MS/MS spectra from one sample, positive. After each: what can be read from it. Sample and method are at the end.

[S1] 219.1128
84.0444:9.2 "C4H6NO+ (C8H9NO lost)",
86.0964:11.7,
125.0597:5.7 "C7H9O2+ (C5H6N2 lost)",
132.0808:7.2 "C9H10N+ (C3H5NO2 lost)",
139.0727:12.3,
143.0703:27.6,
151.0728:14.5,
159.0917:63.7 "C10H11N2+ (C2H4O2 lost)",
160.0757:100.0 "C10H10NO+ (C2H5NO lost)",
172.1332:5.8,
177.1024:39.6 "C10H13N2O+ (C2H2O lost)",
201.0658:5.3,
201.1027:29.2 "C12H13N2O+ (H2O lost)",
219.1150:22.2 "C12H15N2O2+ precursor"
Call: Ion C12H15N2O2+, likely [M+H]+ of C12H14N2O2; structure open. Likely class: Indoles and derivatives. (p = 0.83). Eluted at 144 s.

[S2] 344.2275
87.0440:3.2,
89.0597:100.0 "C4H9O2+ (*CCOCCO)",
107.0705:3.1,
109.1011:3.3,
130.0867:3.1,
133.0860:66.6 "C6H13O3+ (*CCOCCOCCO)",
177.1121:16.0 "C8H17O4+ (*CCOCCOCCOCCO)",
198.1125:6.4,
239.1498:3.2,
265.1546:4.8,
283.1754:3.0,
297.1809:10.3,
325.1749:3.9,
327.2011:34.0 "C14H31O8+ (NH3 lost)"
Call: heptaethylene glycol, OCCOCCOCCOCCOCCOCCOCCO; C14H30O8, [M+NH4]+. No standard was run. Likely class: Organooxygen compounds. (p = 0.95). Eluted at 145 s.
Chance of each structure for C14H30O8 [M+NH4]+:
- 95% heptaethylene glycol, OCCOCCOCCOCCOCCOCCOCCO
- 5% none of these

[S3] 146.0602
56.9651:2.1,
91.0542:4.8 "C7H7+ (C2HNO lost)",
99.0442:4.2,
100.0758:2.5,
100.1121:2.7,
103.0544:1.9 "C8H7+ (HNCO lost)",
105.0701:1.7,
117.0702:1.7,
118.0652:18.7 "C8H8N+ (CO lost)",
119.0495:2.0 "C8H7O+ (HCN lost)",
119.0857:2.9,
122.0193:9.5,
128.0496:4.0 "C9H6N+ (H2O lost)",
146.0601:100.0 "C9H8NO+ precursor"
Call: The ion is C9H8NO+. (p = 0.99). Eluted at 146 s.

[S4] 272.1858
58.0654:78.8 "C3H8N+",
81.0699:6.1 "C6H9+ (C8H17NO4 lost)",
84.0808:4.9 "C5H10N+ (C9H16O4 lost)",
95.0855:1.7,
101.0346:2.7,
115.0390:4.7 "C5H7O3+ (C9H19NO lost)",
123.1168:22.0 "C9H15+ (C5H11NO4 lost)",
133.0495:1.8,
140.1434:8.4 "C9H18N+ (C5H8O4 lost)",
169.0971:2.7,
200.1465:1.8,
272.1855:100.0 "C14H26NO4+ precursor"
Call: Ion C14H26NO4+, likely [M+H]+ of C14H25NO4; structure open. Likely class: Fatty Acyls. (p = 0.97). Eluted at 146 s.
Chance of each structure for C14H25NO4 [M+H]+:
- 25% COC(=O)CCC(=O)OC1CC(C)(C)NC(C)(C)C1
- 23% CC1(C)CC(OC(=O)CCCC(=O)O)CC(C)(C)N1
- 4% CC(CC(=O)OC1CC(C)(C)NC(C)(C)C1)C(=O)O
- 48% none of these

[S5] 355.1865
84.0808:8.5 "C5H10N+",
176.0706:4.2 "C10H10NO2+ (C7H17NO4 lost)",
179.1543:4.8 "C11H19N2+ (C6H8O6 lost)",
207.1495:2.6,
210.1124:3.4,
252.1707:3.5,
265.1548:4.8 "C14H21N2O3+ (C3H6O3 lost)",
267.1703:2.7,
295.1649:5.1 "C15H23N2O4+ (C2H4O2 lost)",
299.1963:3.2,
310.2234:4.8,
327.1913:100.0 "C16H27N2O5+ (CO lost)",
328.1945:10.1,
355.1859:37.2 "C17H27N2O6+ precursor"
Call: The ion is C17H27N2O6+. (p = 0.99). Eluted at 147 s.

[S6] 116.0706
57.0702:8.3 "C4H9+ (CHNO2 lost)",
69.0700:3.4,
70.0652:100.0 "C4H8N+ (CH2O2 lost)",
71.0685:2.7,
71.0857:2.3,
74.0601:3.5,
88.0757:3.0,
98.0964:2.1,
116.0707:35.9 "C5H10NO2+ precursor"
Call: The ion is C5H10NO2+. Likely class: Carboxylic acids and derivatives. (p = 1.00). Eluted at 147 s.

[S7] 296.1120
71.0856:7.3 "C5H11+",
81.0700:8.1 "C6H9+",
95.0856:7.3 "C7H11+",
120.0808:15.8 "C8H10N+ (C6H8O6 lost)",
150.0914:28.3 "C9H12NO+ (C5H6O5 lost)",
176.1071:14.9 "C11H14NO+ (C3H4O5 lost)",
186.0913:12.2 "C12H12NO+ (C2H6O5 lost)",
204.1022:13.5 "C12H14NO2+ (C2H4O4 lost)",
205.0813:8.0,
232.0969:55.7 "C13H14NO3+ (CH2O2 + H2O lost)",
237.1075:11.4,
250.1075:100.0 "C13H16NO4+ (CH2O2 lost)",
251.1104:7.9,
277.2166:8.3
Call: Ion C14H18NO6+, likely [M+H]+ of C14H17NO6; structure open. (p = 0.96). Eluted at 148 s.

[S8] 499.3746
76.0758:2.8,
81.0698:4.3 "C6H9+",
84.0808:9.5 "C5H10N+",
102.0914:61.0 "C5H12NO+",
116.1070:100.0 "C6H14NO+",
117.1103:3.6,
123.1169:15.4 "C9H15+",
128.1071:4.5 "C7H14NO+",
142.1226:6.3 "C8H16NO+",
184.1698:9.4 "C11H22NO+",
198.1851:3.7,
302.1960:7.2 "C15H28NO5+ (C12H23NO lost)",
316.2110:2.3,
499.3743:51.2 "C27H51N2O6+ precursor"
Call: Ion C27H51N2O6+, likely [M+H]+ of C27H50N2O6; structure open. (p = 0.97). Eluted at 149 s.

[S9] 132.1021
86.0965:100.0 "C5H12N+ (CH2O2 lost)",
87.0998:4.1,
91.0543:3.2,
105.0700:11.1,
122.0193:2.3,
132.1019:4.0 "C6H14NO2+ precursor"
Call: Ion C6H14NO2+, likely [M+H]+ of C6H13NO2; structure open. Likely class: Carboxylic acids and derivatives. (p = 1.00). Eluted at 150 s.
Chance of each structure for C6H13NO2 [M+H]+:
- 15% Leucine, CC(C)CC(N)C(=O)O
- 4% Isoleucine, CCC(C)C(N)C(=O)O
- 4% Norleucine, CCCCC(N)C(=O)O
- 77% none of these

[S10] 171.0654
72.0445:9.5,
83.0855:5.1 "C6H11+ (C2O4 lost)",
89.0709:18.7,
97.0648:14.9 "C6H9O+ (C2H2O3 lost)",
107.0856:5.0,
111.0441:13.9 "C6H7O2+ (C2H4O2 lost)",
112.0520:10.3,
125.0598:100.0 "C7H9O2+ (CH2O2 lost)",
125.0960:5.0,
148.0185:7.4,
148.9771:13.2,
153.0547:16.4 "C8H9O3+ (H2O lost)",
153.0908:5.1,
171.0655:31.9 "C8H11O4+ precursor"
Call: Ion C8H11O4+, likely [M+H]+ of C8H10O4; structure open. (p = 0.99). Eluted at 151 s.
Chance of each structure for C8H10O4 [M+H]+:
- 15% Penicillic acid, C=C(C)C(=O)C(=CC(=O)O)OC
- 6% 5-hydroxy-4-methoxy-5-prop-1-en-2-ylfuran-2-one, C=C(C)C1(O)OC(=O)C=C1OC
- 79% none of these

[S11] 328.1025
70.0652:10.2,
89.0597:2.8,
133.0859:2.3,
136.0758:26.6,
169.1336:8.9,
191.0702:11.5 "C11H11O3+ (C3H7NO5 lost)",
197.1286:4.9,
219.0652:100.0 "C12H11O4+ (C2H7NO4 lost)",
220.0686:6.3,
247.0602:29.3 "C13H11O5+ (CH7NO3 lost)",
248.0629:2.7,
265.0707:25.8 "C13H13O6+ (CH5NO2 lost)",
293.0656:31.3 "C14H13O7+ (H2O + NH3 lost)",
311.0760:3.9
Call: The ion is C14H18NO8+. (p = 1.00). Eluted at 156 s.

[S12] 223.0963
113.9638:8.2,
132.0808:8.9,
134.0965:11.0,
141.9586:8.0,
147.0441:28.2 "C9H7O2+ (C3H8O2 lost)",
149.0233:10.1 "C8H5O3+ (C4H10O lost)",
159.9692:11.7,
178.0860:11.9,
181.0857:9.4 "C10H13O3+ (C2H2O lost)",
183.1016:32.6,
190.0624:10.4 "C11H10O3+•",
205.0859:100.0 "C12H13O3+ (H2O lost)",
206.0805:33.5,
223.0957:46.4 "C12H15O4+ precursor"
Call: Ion C12H15O4+, likely [M+H]+ of C12H14O4; structure open. (p = 0.93). Eluted at 157 s.

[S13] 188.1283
60.0446:10.8 "C2H6NO+ (C7H12O2 lost)",
69.0700:12.1 "C5H9+ (C4H9NO3 lost)",
72.0444:26.9 "C3H6NO+ (C6H12O2 lost)",
81.0699:4.0,
86.0964:69.4 "C5H12N+ (C4H6O3 lost)",
104.1070:4.4 "C5H14NO+ (C4H4O2 lost)",
125.0960:4.5 "C8H13O+ (CH5NO2 lost)",
128.1070:99.5 "C7H14NO+ (C2H4O2 lost)",
129.1104:4.6,
137.0598:5.7,
146.1175:100.0 "C7H16NO2+ (C2H2O lost)",
147.1212:4.2,
151.0728:10.4,
188.1284:5.8 "C9H18NO3+ precursor"
Call: Ion C9H18NO3+, likely [M+H]+ of C9H17NO3; structure open. Likely class: Carboxylic acids and derivatives. (p = 0.97). Eluted at 157 s.
Chance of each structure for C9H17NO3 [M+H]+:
- 28% 5-acetamidopentyl acetate, CC(=O)NCCCCCOC(C)=O
- 72% none of these

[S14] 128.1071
55.0546:30.1 "C4H7+ (C3H7NO lost)",
67.0544:11.3 "C5H7+ (C2H7NO lost)",
69.0700:54.7 "C5H9+ (C2H5NO lost)",
81.0699:43.1 "C6H9+ (CH5NO lost)",
82.0652:40.4 "C5H8N+ (C2H6O lost)",
83.0491:12.9 "C5H7O+ (C2H7N lost)",
83.0856:46.7 "C6H11+ (CH3NO lost)",
85.0509:13.0,
86.0964:91.2 "C5H12N+ (C2H2O lost)",
100.0757:16.5 "C5H10NO+ (C2H4 lost)",
109.0648:16.5,
110.0600:14.3,
111.0441:12.4,
128.1070:100.0 "C7H14NO+ precursor"
Call: The ion is C7H14NO+. May be an in-source fragment. (p = 1.00). Eluted at 158 s.

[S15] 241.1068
81.0335:20.0 "C5H5O+ (C7H12O4 lost)",
117.0699:100.0 "C9H9+ (C3H8O5 lost)",
119.0855:12.2 "C9H11+ (C3H6O5 lost)",
131.0856:9.4 "C10H11+ (C2H6O5 lost)",
135.0804:22.5 "C9H11O+ (C3H6O4 lost)",
149.0961:12.6 "C10H13O+ (C2H4O4 lost)",
163.0753:33.6 "C10H11O2+ (C2H6O3 lost)",
177.0910:38.0 "C11H13O2+ (CH2O2 + H2O lost)",
181.0859:30.5 "C10H13O3+ (C2H4O2 lost)",
182.0448:20.5,
195.1013:39.7 "C11H15O3+ (CH2O2 lost)",
199.1159:35.9,
205.0860:18.6 "C12H13O3+ (2 H2O lost)",
223.0954:8.8
Call: Ion C12H17O5+, likely [M+H]+ of C12H16O5; structure open. (p = 0.92). Eluted at 159 s.
Chance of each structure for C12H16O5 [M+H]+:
- 18% 2-carboxyethyl-5-furanpentanoic acid, O=C(O)CCCCc1ccc(CCC(=O)O)o1
- 4% 3-methyl-5-carboxypropyl-2-furanpropanoic acid, Cc1cc(CCCC(=O)O)oc1CCC(=O)O
- 78% none of these

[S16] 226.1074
55.0545:9.2 "C4H7+ (C7H9NO4 lost)",
80.0495:13.3 "C5H6N+ (C6H10O4 lost)",
83.0491:5.6 "C5H7O+ (C6H9NO3 lost)",
85.0648:6.0 "C5H9O+ (C6H7NO3 lost)",
101.0597:25.7 "C5H9O2+ (C6H7NO2 lost)",
108.0444:34.0 "C6H6NO+ (C5H10O3 lost)",
120.0808:9.5 "C8H10N+ (C3H6O4 lost)",
122.0600:11.2 "C7H8NO+ (C4H8O3 lost)",
123.0440:6.1 "C7H7O2+ (C4H9NO2 lost)",
148.0755:5.7 "C9H10NO+ (C2H6O3 lost)",
150.0913:21.2 "C9H12NO+ (C2H4O3 lost)",
162.0913:9.6 "C10H12NO+ (CH2O2 + H2O lost)",
180.1019:100.0 "C10H14NO2+ (CH2O2 lost)",
208.0969:48.0 "C11H14NO3+ (H2O lost)"
Call: Ion C11H16NO4+, likely [M+H]+ of C11H15NO4; structure open. (p = 1.00). Eluted at 160 s.
Chance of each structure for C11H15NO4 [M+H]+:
- 11% 5-[2-formyl-5-(hydroxymethyl)pyrrol-1-yl]pentanoic acid, O=Cc1ccc(CO)n1CCCCC(=O)O (in silico)
- 89% none of these

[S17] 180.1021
55.0546:7.3 "C4H7+ (C6H7NO2 lost)",
80.0495:31.7 "C5H6N+ (C5H8O2 lost)",
83.0491:5.8 "C5H7O+ (C5H7NO lost)",
93.0699:4.8 "C7H9+ (C3H5NO2 lost)",
94.0651:3.2 "C6H8N+ (C4H6O2 lost)",
101.0598:14.6 "C5H9O2+ (C5H5N lost)",
107.0856:3.6 "C8H11+ (C2H3NO2 lost)",
117.0699:3.8 "C9H9+ (CH5NO2 lost)",
121.0648:8.0 "C8H9O+ (C2H5NO lost)",
135.0806:6.1 "C9H11O+ (CH3NO lost)",
150.0914:22.8 "C9H12NO+ (CH2O lost)",
162.0912:3.3 "C10H12NO+ (H2O lost)",
163.0752:5.1 "C10H11O2+ (NH3 lost)",
180.1019:100.0 "C10H14NO2+ precursor"
Call: The ion is C10H14NO2+. (p = 0.99). Eluted at 162 s.

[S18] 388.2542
87.0441:3.9,
89.0597:100.0 "C4H9O2+ (*CCOCCO)",
90.0631:2.9,
107.0703:2.2,
133.0860:59.1 "C6H13O3+ (*CCOCCOCCO)",
134.0893:2.5,
177.1123:15.2 "C8H17O4+ (*CCOCCOCCOCCO)",
221.1385:2.4,
283.1758:2.3,
327.2022:2.1,
371.2274:23.6 "C16H35O9+ (NH3 lost)",
372.2317:2.6
Call: Octaethylene glycol, OCCOCCOCCOCCOCCOCCOCCOCCO; C16H34O9, [M+NH4]+. No standard was run. Likely class: Organooxygen compounds. (p = 0.91). Eluted at 162 s.
Chance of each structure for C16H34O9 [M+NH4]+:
- 91% Octaethylene glycol, OCCOCCOCCOCCOCCOCCOCCOCCO
- 9% none of these

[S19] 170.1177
55.0546:32.8 "C4H7+ (C5H9NO2 lost)",
67.0544:29.5 "C5H7+ (C4H9NO2 lost)",
79.0543:35.1 "C6H7+ (C3H9NO2 lost)",
83.0855:61.6 "C6H11+ (C3H5NO2 lost)",
89.0710:38.5,
97.1012:93.4 "C7H13+ (C2H3NO2 lost)",
107.0856:98.6 "C8H11+ (CH5NO2 lost)",
124.1122:48.9 "C8H14N+ (CH2O2 lost)",
125.0598:98.9 "C7H9O2+ (C2H7N lost)",
125.0961:100.0 "C8H13O+ (CH3NO lost)",
135.0805:44.0 "C9H11O+ (H2O + NH3 lost)",
142.1227:36.6 "C8H16NO+ (CO lost)",
153.0910:30.4 "C9H13O2+ (NH3 lost)",
170.1183:94.5 "C9H16NO2+ precursor"
Call: The ion is C9H16NO2+. (p = 1.00). Eluted at 162 s.

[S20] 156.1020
55.0546:4.9 "C4H7+ (C4H7NO2 lost)",
58.0654:12.9,
67.0544:5.5 "C5H7+ (C3H7NO2 lost)",
69.0700:15.3 "C5H9+ (C3H5NO2 lost)",
81.0700:5.8,
83.0855:18.5 "C6H11+ (C2H3NO2 lost)",
85.1012:4.6 "C6H13+ (C2HNO2 lost)",
86.0964:20.9 "C5H12N+ (C3H2O2 lost)",
97.0648:7.4 "C6H9O+ (C2H5NO lost)",
111.0805:14.5 "C7H11O+ (CH3NO lost)",
128.1070:100.0 "C7H14NO+ (CO lost)",
129.1104:5.1,
139.0754:9.8 "C8H11O2+ (NH3 lost)",
156.1019:60.3 "C8H14NO2+ precursor"
Call: C8H13NO2, [M+H]+: Bemegride or an isomer (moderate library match). O=C1CC(C)(CC)CC(=O)N1. Class: Organoheterocyclic compounds / Piperidines. Eluted at 162 s.

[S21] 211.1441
57.0702:6.1,
70.0652:44.6 "C4H8N+ (C7H11NO2 lost)",
86.0964:4.9 "C5H12N+ (C6H7NO2 lost)",
114.0913:4.5 "C6H12NO+ (C5H7NO lost)",
137.0598:3.1,
138.1278:2.5 "C9H16N+ (C2H3NO2 lost)",
140.0342:6.0,
151.0866:2.0,
165.0547:6.7,
166.1225:2.2 "C10H16NO+ (CH3NO lost)",
170.0811:4.8,
183.1492:8.0 "C10H19N2O+ (CO lost)",
193.0496:10.1,
211.1441:100.0 "C11H19N2O2+ precursor"
Call: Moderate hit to Cyclo(proline-leucine), C1CC2C(O)=NC(CC(C)C)C(=O)N2C1; C11H18N2O2 as [M+H]+. The formula is firmer than the structure. (Carboxylic acids and derivatives). Eluted at 163 s.

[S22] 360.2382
62.0603:5.5 "C2H8NO+",
70.0288:5.4 "C3H4NO+",
81.0700:7.0 "C6H9+",
84.0809:4.8 "C5H10N+",
102.0914:36.5 "C5H12NO+",
106.0863:10.9 "C4H12NO2+",
115.0390:5.4 "C5H7O3+",
123.1169:30.7 "C9H15+",
146.1176:94.2 "C7H16NO2+",
159.0652:14.6 "C7H11O4+",
189.1023:4.4,
220.1183:4.6 "C9H18NO5+ (C9H16O lost)",
260.1495:10.1 "C12H22NO5+ (C6H12O lost)",
360.2379:100.0 "C18H34NO6+ precursor"
Call: Ion C18H34NO6+, likely [M+H]+ of C18H33NO6; structure open. (p = 0.97). Eluted at 163 s.
Chance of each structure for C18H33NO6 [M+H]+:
- 4% COC(=O)CCC(=O)OC1CC(C)(C)N(OCC(C)(C)O)C(C)(C)C1
- 3% CC(C)(O)CON1C(C)(C)CC(OC(=O)CCCC(=O)O)CC1(C)C
- 3% CC1(C)CC(O)CC(C)(C)N1CCOCCOC(=O)CCCC(=O)O (in silico)
- 90% none of these

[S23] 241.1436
107.0856:21.6 "C8H11+ (C5H10O4 lost)",
117.0699:86.6 "C9H9+ (C4H12O4 lost)",
119.0856:24.8 "C9H11+ (C4H10O4 lost)",
135.0805:40.4 "C9H11O+ (C4H10O3 lost)",
135.1168:29.9 "C10H15+ (C3H6O4 lost)",
137.0962:45.4 "C9H13O+ (C4H8O3 lost)",
149.1325:32.2 "C11H17+ (C2H4O4 lost)",
159.1169:22.5 "C12H15+ (CH6O4 lost)",
163.0753:32.8 "C10H11O2+ (C3H10O2 lost)",
177.0913:32.4 "C11H13O2+ (C2H8O2 lost)",
177.1274:100.0 "C12H17O+ (CH2O2 + H2O lost)",
195.1014:41.2 "C11H15O3+ (C2H6O lost)",
195.1380:24.3 "C12H19O2+ (CH2O2 lost)",
223.1322:30.5 "C13H19O3+ (H2O lost)"
Call: Ion C13H21O4+, likely [M+H]+ of C13H20O4; structure open. (p = 0.94). Eluted at 163 s.

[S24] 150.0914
79.0543:3.6 "C6H7+ (C3H5NO lost)",
80.0495:3.3 "C5H6N+ (C4H6O lost)",
81.0699:3.3 "C6H9+ (C3H3NO lost)",
91.0542:3.4 "C7H7+ (C2H5NO lost)",
93.0699:4.9 "C7H9+ (C2H3NO lost)",
95.0492:2.7 "C6H7O+ (C3H5N lost)",
95.0855:3.4 "C7H11+ (C2HNO lost)",
105.0699:8.0 "C8H9+ (CH3NO lost)",
106.0652:18.8 "C7H8N+ (C2H4O lost)",
107.0855:5.9 "C8H11+ (HNCO lost)",
122.0964:7.5 "C8H12N+ (CO lost)",
123.0804:4.5 "C8H11O+ (HCN lost)",
132.0807:2.7 "C9H10N+ (H2O lost)",
150.0913:100.0 "C9H12NO+ precursor"
Call: The ion is C9H12NO+. (p = 0.99). Eluted at 164 s.

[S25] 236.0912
114.0550:4.1 "C5H8NO2+ (C7H6O2 lost)",
148.0756:6.1 "C9H10NO+ (C3H4O3 lost)",
153.0657:5.3,
158.0600:3.9 "C10H8NO+ (C2H6O3 lost)",
165.0660:3.6,
189.0906:3.8,
191.0678:4.8,
192.0653:10.7 "C10H10NO3+ (C2H4O lost)",
192.1017:4.8 "C11H14NO2+ (CO2 lost)",
217.0852:8.1,
218.0810:67.4 "C12H12NO3+ (H2O lost)",
219.0647:6.6 "C12H11O4+ (NH3 lost)",
219.0843:3.7,
236.0915:100.0 "C12H14NO4+ precursor"
Call: The ion is C12H14NO4+. (p = 0.98). Eluted at 165 s.

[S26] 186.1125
57.0702:100.0 "C4H9+ (C5H7NO3 lost)",
81.0699:14.6 "C6H9+ (C3H7NO3 lost)",
85.0284:48.2 "C4H5O2+ (C5H11NO lost)",
85.0648:11.8 "C5H9O+ (C4H7NO2 lost)",
93.0699:8.1 "C7H9+ (C2H7NO3 lost)",
102.0550:86.3 "C4H8NO2+ (C5H8O lost)",
102.0914:94.2 "C5H12NO+ (C4H4O2 lost)",
107.0856:9.6 "C8H11+ (CH5NO3 lost)",
121.1011:14.0,
123.0804:7.3 "C8H11O+ (CH5NO2 lost)",
130.0863:9.0 "C6H12NO2+ (C3H4O lost)",
149.0961:7.9,
167.1067:10.1,
167.1261:8.4
Call: The ion is C9H16NO3+. (p = 0.99). Eluted at 166 s.

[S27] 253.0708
102.0914:7.8,
120.0575:7.0,
123.1168:5.5,
125.0597:3.5,
149.0598:3.3,
151.0390:42.6 "C8H7O3+ (C4H6O3 lost)",
161.0597:10.9 "C10H9O2+ (C2H4O4 lost)",
167.0703:6.2 "C9H11O3+ (C3H2O3 lost)",
193.0496:15.7 "C10H9O4+ (C2H4O2 lost)",
235.0601:100.0 "C12H11O5+ (H2O lost)",
235.1085:4.3,
236.0637:8.2,
236.0918:7.8,
253.0710:3.4 "C12H13O6+ precursor"
Call: Ion C12H13O6+, likely [M+H]+ of C12H12O6; structure open. (p = 0.98). Eluted at 167 s.
Chance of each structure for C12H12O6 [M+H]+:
- 10% Cc1cc(O)cc2c1C(=O)CC(O)(CC(=O)O)O2 (in silico)
- 6% 5-(2,4-dihydroxy-6-methylphenyl)-3,5-dioxopentanoic acid, Cc1cc(O)cc(O)c1C(=O)CC(=O)CC(=O)O
- 6% CC1(O)CC(=O)c2c(CC(=O)O)cc(O)cc2O1 (in silico)
- 78% none of these

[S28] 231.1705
57.0702:19.4 "C4H9+ (C7H14N2O3 lost)",
58.0654:31.0 "C3H8N+ (C8H15NO3 lost)",
86.0964:28.1 "C5H12N+ (C6H11NO3 lost)",
90.0550:62.6 "C3H8NO2+ (C8H15NO lost)",
102.0549:15.6 "C4H8NO2+ (C7H15NO lost)",
115.0754:100.0 "C6H11O2+ (C5H12N2O lost)",
120.0575:43.4 "C8H8O+•",
122.0545:22.6,
123.1169:38.2 "C9H15+ (C2H8N2O3 lost)",
125.0234:23.2 "C6H5O3+ (C5H18N2 lost)",
144.1019:13.7 "C7H14NO2+ (C4H9NO lost)",
190.1075:30.9,
196.1333:28.2 "C11H18NO2+ (H2O + NH3 lost)",
214.1438:59.6 "C11H20NO3+ (NH3 lost)"
Call: Ion C11H23N2O3+, likely [M+NH4]+ of C11H19NO3; structure open. (p = 0.94). Eluted at 168 s.

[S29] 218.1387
62.0603:10.2 "C2H8NO+ (C8H12O3 lost)",
86.0964:100.0 "C5H12N+ (C5H8O4 lost)",
87.0441:12.8 "C4H7O2+ (C6H13NO2 lost)",
132.1019:39.7 "C6H14NO2+ (C4H6O2 lost)",
144.0808:6.4,
145.0775:5.1,
150.0777:5.0,
158.0621:6.5,
164.0254:5.6,
172.0784:16.6,
172.1359:56.4,
191.0737:10.0,
201.1064:19.7,
218.1404:7.1 "C10H20NO4+ precursor"
Call: The ion is C10H20NO4+. Likely class: Carboxylic acids and derivatives. (p = 1.00). Eluted at 169 s.

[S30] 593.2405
203.0517:0.7,
259.0797:1.2,
269.1359:1.1,
347.0945:1.3 "C12H20NaO10+",
365.1048:3.0 "C12H22NaO11+",
421.1300:1.4,
431.1885:31.8 "C18H32NaO10+ (C6H10O5 lost)",
432.1912:3.1,
593.2413:100.0 "C24H42NaO15+ precursor"
Call: Ion C24H42NaO15+, likely [M+Na]+ of C24H42O15; structure open. (p = 0.99). Eluted at 169 s.

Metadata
Source: Alternaria
Instrument: Q Exactive
Time: 3 weeks
Material: fungal culture extract
Extract: ethyl acetate
Method: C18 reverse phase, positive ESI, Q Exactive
Dataset: Chemical and Genetic Fungal Diversity
Repository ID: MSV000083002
